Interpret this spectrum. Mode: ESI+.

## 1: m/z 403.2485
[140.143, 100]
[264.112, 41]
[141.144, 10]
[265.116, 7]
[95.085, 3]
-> C25H31N4O+; most likely C25H30N4O as [M+H]+. No structure assigned. Class: Quinolines and derivatives. Confidence 0.90.
Structure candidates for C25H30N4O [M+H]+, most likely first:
  CC(=O)c1cnc2ccc(-c3ccncc3)cc2c1NC1CCC(CN(C)C)CC1 0.43
  CC(=O)c1cnc2ccc(-c3ccncc3)cc2c1NC1(C)CCCCC1N(C)C 0.21
  COc1ccc(-c2cn3c4ccccc4nc3n2CCCNC2CCCCC2)cc1 0.06
  not listed 0.30
Peak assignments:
  140.143 C9H18N+
  264.112 C16H14N3O+
